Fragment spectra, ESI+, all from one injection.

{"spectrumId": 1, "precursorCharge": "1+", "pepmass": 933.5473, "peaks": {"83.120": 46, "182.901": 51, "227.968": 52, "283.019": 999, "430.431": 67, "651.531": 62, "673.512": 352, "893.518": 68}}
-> [M+Na]+ of PI 40:6, C49H83O13P. Confidence 0.95.
Peaks: 283.019 C6H13NaO9P+

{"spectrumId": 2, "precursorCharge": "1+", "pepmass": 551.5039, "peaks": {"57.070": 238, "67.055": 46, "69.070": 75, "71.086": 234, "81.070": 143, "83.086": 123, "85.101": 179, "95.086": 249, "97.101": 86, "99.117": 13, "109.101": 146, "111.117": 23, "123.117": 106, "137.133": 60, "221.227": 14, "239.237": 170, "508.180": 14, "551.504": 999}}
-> Composition C35H67O4+; not identified further. Class: Glycerolipids. Confidence 1.00.
Peaks: 57.070 C4H9+ | 67.055 C5H7+ | 69.070 C5H9+ | 71.086 C5H11+ | 81.070 C6H9+ | 83.086 C6H11+ | 85.101 C6H13+ | 95.086 C7H11+ | 97.101 C7H13+ | 99.117 C7H15+ | 109.101 C8H13+ | 111.117 C8H15+ | 123.117 C9H15+ | 137.133 C10H17+ | 221.227 C16H29+ | 239.237 C16H31O+ | 551.504 C35H67O4+ (precursor)

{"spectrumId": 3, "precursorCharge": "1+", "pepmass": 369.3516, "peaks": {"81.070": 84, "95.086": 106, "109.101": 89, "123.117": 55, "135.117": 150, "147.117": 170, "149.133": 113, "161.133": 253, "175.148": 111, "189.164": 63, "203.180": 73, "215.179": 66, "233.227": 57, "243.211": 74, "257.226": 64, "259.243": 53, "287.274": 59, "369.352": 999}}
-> Composition C27H45+; not identified further. Class: Steroids and steroid derivatives. Confidence 1.00.
Peaks: 81.070 C6H9+ | 95.086 C7H11+ | 109.101 C8H13+ | 123.117 C9H15+ | 135.117 C10H15+ | 147.117 C11H15+ | 149.133 C11H17+ | 161.133 C12H17+ | 175.148 C13H19+ (loss of C14H26) | 189.164 C14H21+ (loss of C13H24) | 203.180 C15H23+ (loss of C12H22) | 215.179 C16H23+ (loss of C11H22) | 233.227 C17H29+ (loss of C10H16) | 243.211 C18H27+ (loss of C9H18) | 257.226 C19H29+ (loss of C8H16) | 259.243 C19H31+ (loss of C8H14) | 287.274 C21H35+ (loss of C6H10) | 369.352 C27H45+ (precursor)

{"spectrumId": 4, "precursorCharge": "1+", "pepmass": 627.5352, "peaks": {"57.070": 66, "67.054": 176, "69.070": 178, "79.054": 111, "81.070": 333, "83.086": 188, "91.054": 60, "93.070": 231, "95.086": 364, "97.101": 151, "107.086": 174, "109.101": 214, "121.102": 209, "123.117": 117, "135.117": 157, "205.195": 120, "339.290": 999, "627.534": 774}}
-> Likely formula C41H72O5 ([M+H-H2O]+, ion C41H71O4+). Class: Glycerolipids. Confidence 0.97.
Peaks: 57.070 C4H9+ | 67.054 C5H7+ | 69.070 C5H9+ | 79.054 C6H7+ | 81.070 C6H9+ | 83.086 C6H11+ | 91.054 C7H7+ | 93.070 C7H9+ | 95.086 C7H11+ | 97.101 C7H13+ | 107.086 C8H11+ | 109.101 C8H13+ | 121.102 C9H13+ | 123.117 C9H15+ | 135.117 C10H15+ | 205.195 C15H25+ | 339.290 C21H39O3+ | 627.534 C41H71O4+ (precursor)

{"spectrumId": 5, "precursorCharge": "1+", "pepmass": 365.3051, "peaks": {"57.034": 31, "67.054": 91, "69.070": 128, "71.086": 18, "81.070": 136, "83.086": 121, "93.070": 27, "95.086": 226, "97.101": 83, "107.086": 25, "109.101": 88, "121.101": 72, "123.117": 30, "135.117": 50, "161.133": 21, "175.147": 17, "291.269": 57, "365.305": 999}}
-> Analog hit: MG 16:1 | [M+H-H2O]+ | delta +54.0470 | +C4H6. Ion formula C23H41O3+. The formula is firmer than the structure. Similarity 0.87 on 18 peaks.
Peaks: 57.034 C3H5O+ | 67.054 C5H7+ | 69.070 C5H9+ | 71.086 C5H11+ | 81.070 C6H9+ | 83.086 C6H11+ | 93.070 C7H9+ | 95.086 C7H11+ | 97.101 C7H13+ | 107.086 C8H11+ | 109.101 C8H13+ | 121.101 C9H13+ | 123.117 C9H15+ | 135.117 C10H15+ | 161.133 C12H17+ | 291.269 C20H35O+ (loss of C3H6O2) | 365.305 C23H41O3+ (precursor)

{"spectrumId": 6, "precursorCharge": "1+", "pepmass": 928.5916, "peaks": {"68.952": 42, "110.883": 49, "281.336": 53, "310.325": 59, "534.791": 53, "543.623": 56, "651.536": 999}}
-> PI 40:6, C49H83O13P, [M+NH4]+; phosphatidylinositol by its class-specific fragments.
Peaks: 651.536 C43H71O4+

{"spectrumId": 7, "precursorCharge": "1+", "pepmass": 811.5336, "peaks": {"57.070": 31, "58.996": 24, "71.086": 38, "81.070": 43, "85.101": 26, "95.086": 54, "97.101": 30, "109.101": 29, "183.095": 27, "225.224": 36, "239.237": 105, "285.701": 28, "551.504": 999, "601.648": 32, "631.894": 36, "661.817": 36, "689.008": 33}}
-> Likely formula C41H79O13P ([M+H]+, ion C41H80O13P+). Class: Glycerophospholipids. Confidence 0.95.
Peaks: 81.070 C6H9+ | 95.086 C7H11+ | 239.237 C16H31O+ | 551.504 C35H67O4+

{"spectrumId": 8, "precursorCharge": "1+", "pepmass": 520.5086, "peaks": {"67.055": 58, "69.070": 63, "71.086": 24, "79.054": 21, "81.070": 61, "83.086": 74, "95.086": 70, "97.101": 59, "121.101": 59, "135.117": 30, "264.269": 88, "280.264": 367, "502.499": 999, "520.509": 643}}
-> Composition C34H66NO2+; not identified further. Confidence 0.97.
Peaks: 67.055 C5H7+ | 69.070 C5H9+ | 81.070 C6H9+ | 83.086 C6H11+ | 95.086 C7H11+ | 97.101 C7H13+ | 121.101 C9H13+ | 264.269 C18H34N+ | 280.264 C18H34NO+ | 502.499 C34H64NO+ (loss of H2O) | 520.509 C34H66NO2+ (precursor)

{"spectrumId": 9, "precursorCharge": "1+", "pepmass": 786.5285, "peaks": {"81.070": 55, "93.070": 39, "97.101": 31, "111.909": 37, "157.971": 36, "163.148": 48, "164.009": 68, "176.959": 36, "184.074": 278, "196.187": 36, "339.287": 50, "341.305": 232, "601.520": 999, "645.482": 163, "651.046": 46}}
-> Fragments are those of a phosphatidylserine. Mass fits PS 36:3, C42H76NO10P, as [M+H]+. Only the total of carbons and double bonds is known.
Peaks: 81.070 C6H9+ | 163.148 C12H19+ | 341.305 C21H41O3+ | 601.520 C39H69O4+ (loss of C3H8NO6P)

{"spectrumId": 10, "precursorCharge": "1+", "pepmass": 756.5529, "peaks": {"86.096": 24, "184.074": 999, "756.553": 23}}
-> Likely formula C42H78NO8P ([M+H]+, ion C42H79NO8P+). Class: Glycerophospholipids. Confidence 0.95.
Peaks: 184.074 C5H15NO4P+ | 756.553 C42H79NO8P+ (precursor)

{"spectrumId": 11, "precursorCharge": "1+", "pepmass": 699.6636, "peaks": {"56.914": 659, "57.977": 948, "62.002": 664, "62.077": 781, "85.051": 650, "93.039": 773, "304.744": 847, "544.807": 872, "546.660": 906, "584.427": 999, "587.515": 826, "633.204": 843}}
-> Unknown.

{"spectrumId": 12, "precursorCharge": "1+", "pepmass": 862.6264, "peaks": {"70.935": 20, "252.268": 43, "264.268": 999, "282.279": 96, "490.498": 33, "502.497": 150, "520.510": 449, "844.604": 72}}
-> [M+H]+ of Hex2Cer 18:1;O2/16:0, C46H87NO13; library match, given at the level the spectrum supports. Double-bond positions are not determined. (dihexosylceramide). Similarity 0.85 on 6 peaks.
Peaks: 252.268 C17H34N+ | 264.268 C18H34N+ | 282.279 C18H36NO+ | 502.497 C34H64NO+

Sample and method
Sample origin: Homo sapiens
Acquired on: Thermo Q Exactive Orbitrap
Preparation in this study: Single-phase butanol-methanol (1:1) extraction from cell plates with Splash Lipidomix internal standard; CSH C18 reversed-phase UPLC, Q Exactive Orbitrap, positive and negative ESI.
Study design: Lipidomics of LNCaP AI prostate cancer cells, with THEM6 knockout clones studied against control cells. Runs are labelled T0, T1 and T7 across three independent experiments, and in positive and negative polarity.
Method: positive polarity, reversed-phase C18
Extract: butanol-methanol (1:1)
Material: LNCaP AI cells
Strain: LNCaP AI
Data set: THEM6-mediated lipid remodelling sustains stress resistance in cancer
